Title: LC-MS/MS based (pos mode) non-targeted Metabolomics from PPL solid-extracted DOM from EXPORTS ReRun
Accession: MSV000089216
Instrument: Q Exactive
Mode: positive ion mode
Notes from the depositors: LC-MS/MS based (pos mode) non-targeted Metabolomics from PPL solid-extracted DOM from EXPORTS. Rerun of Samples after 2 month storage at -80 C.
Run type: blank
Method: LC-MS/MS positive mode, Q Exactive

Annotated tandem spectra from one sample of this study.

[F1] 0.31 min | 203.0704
# ++++ > 50 %
203.0700 [precursor]
# +++ 15–50 %
91.0547 [C7H7+]; 131.0856 [C10H11+]; 147.0808 [C10H11O+]; 157.0650 [C11H9O+]; 175.0753 [C11H11O2+]; 185.0594 [C12H9O2+]; 193.0499
# ++ 4–15 %
55.0185 [C3H3O+]; 116.0621 [C9H8+•]; 119.0857 [C9H11+]; 128.9504; 129.0700 [C10H9+]; 135.0445 [C8H7O2+]; 146.9619; 148.9769; 159.0805 [C11H11O+]; 161.0589
ID: Ion formula C12H11O3+; adduct and structure open.

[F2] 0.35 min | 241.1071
# ++++ > 50 %
149.0962 [C10H13O+]
# +++ 15–50 %
123.1171 [C9H15+]; 177.0914 [C11H13O2+]; 195.1011 [C11H15O3+]; 223.0962 [C12H15O4+]
# ++ 4–15 %
93.0707 [C7H9+]; 121.1015 [C9H13+]; 123.0799 [C8H11O+]; 149.0595 [C9H9O2+]; 151.1119 [C10H15O+]; 167.1061; 194.8839; 224.1953
ID: C12H17O5+; most likely C12H16O5 as [M+H]+. No structure assigned.

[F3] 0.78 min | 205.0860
# ++++ > 50 %
159.0804 [C11H11O+]
# +++ 15–50 %
57.0705 [C4H9+]; 131.0859 [C10H11+]; 135.0439 [C8H7O2+]; 149.0958 [C10H13O+]; 161.0962 [C11H13O+]; 177.0909 [C11H13O2+]; 187.0751 [C12H11O2+]; 192.9644; 205.0858 [precursor]
# ++ 4–15 %
55.9351; 91.0545 [C7H7+]; 105.0701 [C8H9+]; 121.0647 [C8H9O+]; 128.9506; 149.0239 [C8H5O3+]; 157.9897; 176.0007
ID: Ion formula C12H13O3+; adduct and structure open.

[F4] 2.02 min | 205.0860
# ++++ > 50 %
159.0805 [C11H11O+]; 177.0910 [C11H13O2+]
# +++ 15–50 %
131.0856 [C10H11+]; 135.0440 [C8H7O2+]; 161.0964 [C11H13O+]; 187.0753 [C12H11O2+]; 205.0864 [precursor]
# ++ 4–15 %
55.9350; 74.0970; 105.0701 [C8H9+]; 121.0648 [C8H9O+]; 128.9512; 133.1012 [C10H13+]; 146.9608; 149.0235 [C8H5O3+]; 149.0958 [C10H13O+]; 163.9395; 176.9708
ID: Ion formula C12H13O3+; adduct and structure open.

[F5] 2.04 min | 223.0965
# ++++ > 50 %
149.0962 [C10H13O+]; 177.0911 [C11H13O2+]
# +++ 15–50 %
121.1013 [C9H13+]; 131.0857 [C10H11+]; 133.1011 [C10H13+]; 159.0806 [C11H11O+]; 223.0964 [precursor]
# ++ 4–15 %
93.0702 [C7H9+]; 105.0702 [C8H9+]; 107.0856 [C8H11+]; 121.0649 [C8H9O+]; 123.0803 [C8H11O+]; 135.0803 [C9H11O+]; 149.0592 [C9H9O2+]; 161.0959 [C11H13O+]; 195.1015 [C11H15O3+]; 205.0855 [C12H13O3+]; 209.0108
ID: C12H15O4+; most likely C12H14O4 as [M+H]+. No structure assigned.

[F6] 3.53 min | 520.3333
# ++++ > 50 %
89.0602 [C4H9O2+ (*CCOCCO)]
# +++ 15–50 %
133.0861 [C6H13O3+ (*CCOCCOCCO)]; 217.0805
# ++ 4–15 %
87.0445 [C4H7O2+]; 177.1120 [C8H17O4+ (*CCOCCOCCOCCO)]; 217.0556 [C5H13O9+]; 303.3185
# + ≤ 4 %
116.9742; 324.9565; 508.7144
ID: Best structure, with high confidence: undecaethylene glycol, OCCOCCOCCOCCOCCOCCOCCOCCOCCOCCOCCO (C22H46O12, [M+NH4]+). Likely class: Organooxygen compounds.
Possible structures for C22H46O12 [M+NH4]+ (probability): 93% undecaethylene glycol, OCCOCCOCCOCCOCCOCCOCCOCCOCCOCCOCCO | 7% not listed

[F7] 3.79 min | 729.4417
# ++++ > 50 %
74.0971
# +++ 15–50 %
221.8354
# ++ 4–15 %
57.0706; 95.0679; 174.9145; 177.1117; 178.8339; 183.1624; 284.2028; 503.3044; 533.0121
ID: No annotation.

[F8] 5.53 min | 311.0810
# ++++ > 50 %
108.0447 [C6H6NO+]; 156.0115 [C6H6NO2S+ (*S(=O)(=O)c1ccc(N)cc1)]; 156.0769 [C6H10N3O2+ (*Nc1cc(OC)nc(OC)n1)]; 311.0808 [precursor]
# +++ 15–50 %
218.0233 [C6H8N3O4S+ (*S(=O)(=O)Nc1cc(OC)nc(OC)n1)]; 245.1035 [C12H13N4O2+]
# ++ 4–15 %
68.0500; 92.0499 [C6H6N+ (*c1ccc(N)cc1)]; 127.0504 [C5H7N2O2+]; 154.0612 [C6H8N3O2+ (*Nc1cc(OC)nc(OC)n1)]; 155.0692; 173.0585
# + ≤ 4 %
87.9335; 110.0607 [C6H8NO+]; 142.8295; 230.0814; 233.1618; 236.0335
ID: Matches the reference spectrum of Sulfadimethoxine. Formula C12H14N4O4S, ion [M+H]+, structure S(=O)(=O)(Nc1cc(OC)nc(OC)n1)c1ccc(N)cc1. Compound class: Benzenoids / Benzene and substituted derivatives.

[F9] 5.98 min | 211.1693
# ++++ > 50 %
69.0705 [C5H9+]; 193.1587 [C13H21O+]
# +++ 15–50 %
123.0805 [C8H11O+]
# ++ 4–15 %
81.0702 [C6H9+]; 93.0703 [C7H9+]; 95.0859 [C7H11+]; 97.0653 [C6H9O+]; 111.0444 [C6H7O2+]; 111.1170 [C8H15+]; 125.0963 [C8H13O+]; 133.1011 [C10H13+]; 135.1169 [C10H15+]; 137.0958 [C9H13O+]; 151.1120 [C10H15O+]; 153.0911 [C9H13O2+]; 165.1280 [C11H17O+]; 175.1490 [C13H19+]; 211.1686 [precursor]
ID: Ion formula C13H23O2+; adduct and structure open.

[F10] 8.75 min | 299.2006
# ++++ > 50 %
145.1011 [C11H13+]; 299.2007 [precursor]
# ++ 4–15 %
55.0523; 74.0968; 224.2157
ID: Ion formula C20H27O2+; adduct and structure open.

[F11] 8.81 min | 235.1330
# ++++ > 50 %
57.0706 [C4H9+]
# +++ 15–50 %
179.0707 [C10H11O3+]; 235.1334 [precursor]
# ++ 4–15 %
93.0697 [C7H9+]; 151.0749 [C9H11O2+]; 161.0599 [C10H9O2+]; 179.1066 [C11H15O2+]; 189.1289; 217.1213
# + ≤ 4 %
89.9497; 123.0442; 162.1638; 173.2143; 211.9256
ID: C14H19O3+; most likely C14H18O3 as [M+H]+. No structure assigned.
Possible structures for C14H18O3 [M+H]+ (probability): 9% 7-tert-butyl-5,8-dihydroxy-3,4-dihydro-2H-naphthalen-1-one, CC(C)(C)c1cc(O)c2c(c1O)C(=O)CCC2 | 4% 1-(3-acetyl-5-tert-butyl-2-hydroxyphenyl)ethanone, CC(=O)c1cc(C(C)(C)C)cc(C(C)=O)c1O | 4% CC(C)(C)c1cc(C(=O)O)c(O)c2c1CCC2 | 83% not listed

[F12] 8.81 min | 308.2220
# ++++ > 50 %
74.0970 [C4H12N+]
# +++ 15–50 %
57.0705 [C4H9+]; 235.1324
# ++ 4–15 %
147.1242; 157.0989; 224.2073; 276.2275
ID: Ion formula C18H30NO3+; adduct and structure open.

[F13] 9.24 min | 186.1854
# ++++ > 50 %
116.1072 [C6H14NO+]; 186.1853 [precursor]
# +++ 15–50 %
55.9350; 71.0861 [C5H11+]
# ++ 4–15 %
90.9479; 105.9351; 123.9458; 128.9507; 130.1229 [C7H16NO+]; 146.9615; 163.9399; 181.9506
# + ≤ 4 %
74.9532; 88.9688; 115.9539; 118.9428; 133.9648; 142.9405
ID: C11H24NO+; most likely C11H23NO as [M+H]+. No structure assigned.
Possible structures for C11H23NO [M+H]+ (probability): 16% 3-methyl-N-(2-methylbutyl)pentanamide, CCC(C)CNC(=O)CC(C)CC | 15% CCC(C)CNC(=O)C(C)C(C)C (in silico) | 4% N-[(2S)-2-methylbutyl]hexanamide, CCCCCC(=O)NCC(C)CC | 65% not listed

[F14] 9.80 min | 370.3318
# ++++ > 50 %
74.0970 [C4H12N+]
# ++ 4–15 %
57.0706 [C4H9+]; 121.0590; 221.9244; 221.9476
ID: Ion formula C22H44NO3+; adduct and structure open.

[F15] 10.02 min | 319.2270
# ++++ > 50 %
319.2267 [precursor]
# +++ 15–50 %
81.0707 [C6H9+]; 109.1015 [C8H13+]; 149.0966 [C10H13O+]; 165.1276 [C11H17O+]; 191.1426 [C13H19O+]; 255.2112 [C19H27+]; 273.2215 [C19H29O+]
# ++ 4–15 %
67.0547 [C5H7+]; 69.0704 [C5H9+]; 95.0859 [C7H11+]; 123.1171 [C9H15+]; 137.1324 [C10H17+]; 139.0754 [C8H11O2+]; 147.1167 [C11H15+]; 199.1483 [C15H19+]; 217.1584 [C15H21O+]; 301.2144
ID: C20H31O3+; most likely C20H30O3 as [M+H]+. No structure assigned. Likely class: Prenol lipids.

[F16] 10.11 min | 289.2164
# ++++ > 50 %
231.1745 [C16H23O+]
# +++ 15–50 %
161.0962 [C11H13O+]; 175.1126 [C12H15O+]; 189.1273 [C13H17O+]; 205.1584 [C14H21O+]; 219.9076; 289.2169 [precursor]
# ++ 4–15 %
65.9137; 89.8713; 129.9426; 147.1183; 162.9795; 166.0977; 271.2042; 276.7722
ID: Ion formula C19H29O2+; adduct and structure open.
Possible structures for C19H28O2 [M+H]+ (probability): 22% CC1COC(C)(c2ccc3c(c2)C(C)(C)CCC3(C)C)O1 | 7% Cc1cc2c(cc1C1OCC(C)O1)C(C)(C)CCC2(C)C | 5% 1-[2,4,6-tri(propan-2-yl)phenyl]butane-1,3-dione, CC(=O)CC(=O)c1c(C(C)C)cc(C(C)C)cc1C(C)C | 66% not listed

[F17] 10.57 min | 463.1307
# ++++ > 50 %
225.0432; 299.0617 [C16H13NO3S+•]
# +++ 15–50 %
91.0581 [C4H11S+]; 167.0552; 223.0640; 285.0099
# ++ 4–15 %
73.0474; 281.0535; 283.0309 [C15H9NO3S+•]; 355.0703 [C19H10F3N2O2+]
# + ≤ 4 %
52.0371; 74.0972; 82.9462; 103.0152; 147.0101; 227.0222
ID: Ion formula C23H22F3N2O3S+; adduct and structure open.

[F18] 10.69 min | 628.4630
# ++++ > 50 %
73.0290 [C3H5O2+]; 89.0602 [C4H9O2+]
# +++ 15–50 %
57.0705 [C4H9+]; 71.0862 [C5H11+]; 133.0862 [C6H13O3+]
# ++ 4–15 %
62.0570; 73.0652 [C4H9O+]; 85.1018 [C6H13+]; 135.8417; 303.3353; 477.0606
ID: C31H66NO11+; most likely C31H62O11 as [M+NH4]+. No structure assigned.

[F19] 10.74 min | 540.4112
# ++++ > 50 %
73.0291 [C3H5O2+]; 89.0602 [C4H9O2+]
# +++ 15–50 %
57.0706 [C4H9+]; 71.0863 [C5H11+]; 74.0970; 85.1018 [C6H13+]; 133.0862 [C6H13O3+]
# ++ 4–15 %
73.0654 [C4H9O+]; 96.1191; 177.1130 [C8H17O4+]; 283.1723; 303.3369; 322.9731
ID: Ion formula C27H58NO9+; adduct and structure open. Likely class: Carboxylic acids and derivatives.

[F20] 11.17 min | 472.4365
# ++++ > 50 %
74.0971 [C4H12N+]
# ++ 4–15 %
57.0707 [C4H9+]; 174.1752; 303.3443
ID: Ion formula C28H58NO4+; adduct and structure open. Likely class: Glycerolipids.

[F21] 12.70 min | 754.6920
# ++++ > 50 %
74.0970
# +++ 15–50 %
218.0064
# ++ 4–15 %
57.0706 [C4H9+]
# + ≤ 4 %
303.3148
ID: Ion formula C46H92NO6+; adduct and structure open.

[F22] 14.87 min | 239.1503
# ++++ > 50 %
113.0824 [C4H9N4+]; 137.0825 [C6H9N4+]; 155.0928 [C6H11N4O+]; 179.0927 [C8H11N4O+]
# +++ 15–50 %
79.0546 [C6H7+]; 197.1041 [C8H13N4O2+]; 218.8563; 221.1392
# ++ 4–15 %
80.0442; 96.0558 [C4H6N3+]; 123.0435 [C7H7O2+]; 139.0760 [C8H11O2+]; 147.0800; 151.0387; 161.0817 [C8H9N4+]; 193.0871; 218.8820; 239.1498 [precursor]
ID: Ion formula C11H19N4O2+; adduct and structure open. Likely class: Organonitrogen compounds.
